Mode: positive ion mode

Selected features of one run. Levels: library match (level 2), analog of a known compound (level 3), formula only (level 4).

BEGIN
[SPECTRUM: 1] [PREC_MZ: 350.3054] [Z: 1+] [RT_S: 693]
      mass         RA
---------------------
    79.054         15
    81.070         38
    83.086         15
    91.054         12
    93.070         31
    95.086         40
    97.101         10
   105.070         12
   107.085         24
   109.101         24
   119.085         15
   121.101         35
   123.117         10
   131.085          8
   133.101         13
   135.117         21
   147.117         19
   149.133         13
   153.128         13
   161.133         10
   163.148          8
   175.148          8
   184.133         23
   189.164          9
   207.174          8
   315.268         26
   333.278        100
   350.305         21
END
Composition C22H40NO2+; not identified further.
Peak formulas, by exact mass: 79.054: C6H7+; 81.070: C6H9+; 83.086: C6H11+; 91.054: C7H7+; 93.070: C7H9+; 95.086: C7H11+; 97.101: C7H13+; 105.070: C8H9+; 107.085: C8H11+; 109.101: C8H13+; 119.085: C9H11+; 121.101: C9H13+; 123.117: C9H15+; 131.085: C10H11+; 133.101: C10H13+; 135.117: C10H15+; 147.117: C11H15+; 149.133: C11H17+; 153.128: C10H17O+; 161.133: C12H17+; 163.148: C12H19+; 175.148: C13H19+; 184.133: C10H18NO2+; 189.164: C14H21+; 207.174: C14H23O+; 315.268: C22H35O+ (loss of H2O + NH3); 333.278: C22H37O2+ (loss of NH3); 350.305: C22H40NO2+ (precursor)

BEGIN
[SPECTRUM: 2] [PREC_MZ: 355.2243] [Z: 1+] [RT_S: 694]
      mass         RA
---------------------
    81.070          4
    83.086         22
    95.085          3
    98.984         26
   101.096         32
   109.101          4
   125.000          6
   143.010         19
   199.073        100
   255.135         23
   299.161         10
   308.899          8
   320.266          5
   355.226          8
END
Likely formula C16H35O6P ([M+H]+, ion C16H36O6P+). Class: Organic phosphoric acids and derivatives.
Chance of each structure for C16H35O6P [M+H]+: CCCCOCCOP(=O)(OCCCC)OCCOCCCC (in silico), p=22%; not listed, p=78%
Peak formulas, by exact mass: 81.070: C6H9+; 83.086: C6H11+; 98.984: H4O4P+; 101.096: C6H13O+; 109.101: C8H13+; 125.000: C2H6O4P+; 143.010: C2H8O5P+; 199.073: C6H16O5P+; 255.135: C10H24O5P+; 299.161: C12H28O6P+ (loss of C4H8); 355.226: C16H36O6P+ (precursor)

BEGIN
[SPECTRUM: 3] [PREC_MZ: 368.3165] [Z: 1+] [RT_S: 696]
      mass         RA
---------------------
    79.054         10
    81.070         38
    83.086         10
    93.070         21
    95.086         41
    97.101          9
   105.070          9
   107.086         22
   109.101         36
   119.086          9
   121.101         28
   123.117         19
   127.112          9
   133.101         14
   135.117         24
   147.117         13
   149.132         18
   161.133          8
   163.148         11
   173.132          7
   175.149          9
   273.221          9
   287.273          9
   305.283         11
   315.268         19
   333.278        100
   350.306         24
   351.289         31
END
Composition C22H42NO3+; not identified further.
Peak formulas, by exact mass: 79.054: C6H7+; 81.070: C6H9+; 83.086: C6H11+; 93.070: C7H9+; 95.086: C7H11+; 97.101: C7H13+; 105.070: C8H9+; 107.086: C8H11+; 109.101: C8H13+; 119.086: C9H11+; 121.101: C9H13+; 123.117: C9H15+; 127.112: C8H15O+; 133.101: C10H13+; 135.117: C10H15+; 147.117: C11H15+; 149.132: C11H17+; 161.133: C12H17+; 163.148: C12H19+; 173.132: C13H17+; 175.149: C13H19+; 273.221: C19H29O+ (loss of C3H13NO2); 287.273: C21H35+ (loss of CH7NO3); 305.283: C21H37O+ (loss of CH5NO2); 315.268: C22H35O+ (loss of 2 H2O + NH3); 333.278: C22H37O2+ (loss of H2O + NH3); 350.306: C22H40NO2+ (loss of H2O); 351.289: C22H39O3+ (loss of NH3)

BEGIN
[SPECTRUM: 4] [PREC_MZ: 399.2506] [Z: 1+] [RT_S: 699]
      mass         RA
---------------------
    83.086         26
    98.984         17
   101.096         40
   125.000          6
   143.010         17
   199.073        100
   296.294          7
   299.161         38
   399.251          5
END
Putatively Tri(butoxyethyl)phosphate (C18H39O7P, [M+H]+): CCCCOCCOP(=O)(OCCOCCCC)OCCOCCCC. Compound class: Organic acids and derivatives > Organic phosphoric acids and derivatives.
Peak formulas, by exact mass: 83.086: C6H11+; 98.984: H4O4P+; 101.096: C6H13O+ (*CCOCCCC); 125.000: C2H6O4P+; 143.010: C2H8O5P+; 199.073: C6H16O5P+; 299.161: C12H28O6P+ (*OP(=O)(OCCOCCCC)OCCOCCCC); 399.251: C18H40O7P+ (precursor)

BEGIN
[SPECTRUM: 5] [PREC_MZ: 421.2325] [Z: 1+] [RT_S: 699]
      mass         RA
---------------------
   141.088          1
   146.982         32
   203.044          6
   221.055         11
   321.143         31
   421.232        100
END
Likely formula C18H39O7P ([M+Na]+, ion C18H39NaO7P+).
Chance of each structure for C18H39O7P [M+Na]+: Tri(butoxyethyl)phosphate, CCCCOCCOP(=O)(OCCOCCCC)OCCOCCCC, p=17%; not listed, p=83%
Peak formulas, by exact mass: 141.088: C6H14NaO2+; 146.982: C2H5NaO4P+; 203.044: C6H13NaO4P+; 221.055: C6H15NaO5P+; 321.143: C12H27NaO6P+; 421.232: C18H39NaO7P+ (precursor)

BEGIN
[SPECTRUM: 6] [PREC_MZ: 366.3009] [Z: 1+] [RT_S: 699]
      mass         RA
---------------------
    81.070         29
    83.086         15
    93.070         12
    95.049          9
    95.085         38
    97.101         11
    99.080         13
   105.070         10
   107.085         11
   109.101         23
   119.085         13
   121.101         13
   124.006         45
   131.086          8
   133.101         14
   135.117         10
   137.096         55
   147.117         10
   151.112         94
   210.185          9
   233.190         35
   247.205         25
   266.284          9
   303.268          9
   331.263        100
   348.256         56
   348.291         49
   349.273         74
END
Best ion formula, uncertain: C22H40NO3+.
Peak formulas, by exact mass: 81.070: C6H9+; 83.086: C6H11+; 93.070: C7H9+; 95.049: C6H7O+; 95.085: C7H11+; 97.101: C7H13+; 99.080: C6H11O+; 105.070: C8H9+; 107.085: C8H11+; 109.101: C8H13+; 119.085: C9H11+; 121.101: C9H13+; 131.086: C10H11+; 133.101: C10H13+; 135.117: C10H15+; 137.096: C9H13O+; 147.117: C11H15+; 151.112: C10H15O+; 210.185: C13H24NO+; 233.190: C16H25O+; 247.205: C17H27O+; 266.284: C18H36N+; 303.268: C21H35O+ (loss of CH5NO2); 331.263: C22H35O2+ (loss of H2O + NH3); 348.291: C22H38NO2+ (loss of H2O); 349.273: C22H37O3+ (loss of NH3)

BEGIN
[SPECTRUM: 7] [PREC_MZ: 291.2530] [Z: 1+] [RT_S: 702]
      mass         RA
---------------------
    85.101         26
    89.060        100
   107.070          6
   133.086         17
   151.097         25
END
Composition C16H35O4+; not identified further. Class: Organooxygen compounds.
Peak formulas, by exact mass: 85.101: C6H13+; 107.070: C4H11O3+; 151.097: C6H15O4+

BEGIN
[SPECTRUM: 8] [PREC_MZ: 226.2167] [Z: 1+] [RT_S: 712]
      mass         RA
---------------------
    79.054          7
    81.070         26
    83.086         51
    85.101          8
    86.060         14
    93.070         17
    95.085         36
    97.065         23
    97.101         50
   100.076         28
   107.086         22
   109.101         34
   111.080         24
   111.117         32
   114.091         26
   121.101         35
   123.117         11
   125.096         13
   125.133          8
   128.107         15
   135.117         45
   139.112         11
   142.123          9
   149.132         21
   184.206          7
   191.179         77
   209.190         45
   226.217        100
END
Best ion formula, uncertain: C14H28NO+.
Peak formulas, by exact mass: 79.054: C6H7+; 81.070: C6H9+; 83.086: C6H11+; 85.101: C6H13+; 86.060: C4H8NO+; 93.070: C7H9+; 95.085: C7H11+; 97.065: C6H9O+; 97.101: C7H13+; 100.076: C5H10NO+; 107.086: C8H11+; 109.101: C8H13+; 111.080: C7H11O+; 111.117: C8H15+; 114.091: C6H12NO+; 121.101: C9H13+; 123.117: C9H15+; 125.096: C8H13O+; 125.133: C9H17+; 128.107: C7H14NO+ (loss of C7H14); 139.112: C9H15O+ (loss of C5H13N); 142.123: C8H16NO+ (loss of C6H12); 149.132: C11H17+ (loss of C3H11NO); 184.206: C12H26N+ (loss of C2H2O); 191.179: C14H23+ (loss of H2O + NH3); 209.190: C14H25O+ (loss of NH3); 226.217: C14H28NO+ (precursor)
